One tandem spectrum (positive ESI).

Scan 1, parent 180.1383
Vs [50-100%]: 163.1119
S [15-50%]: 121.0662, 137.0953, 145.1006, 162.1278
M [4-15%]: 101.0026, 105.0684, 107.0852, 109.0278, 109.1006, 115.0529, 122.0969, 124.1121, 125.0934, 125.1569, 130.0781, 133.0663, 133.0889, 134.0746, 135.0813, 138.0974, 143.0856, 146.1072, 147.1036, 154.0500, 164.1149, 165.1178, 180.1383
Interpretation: Peaks explained: 163.1119 C11H15O+, 162.1278 C11H16N+, 145.1006 C11H13+, 137.0953 C9H13O+. The ion is C11H18NO+. Estimated probability 1.00. Retention 2.6 min.

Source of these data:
Organism or sample type: Cyanobacteria
MS platform: maXis
Study: Cyanobacteria Plate 32 33 34
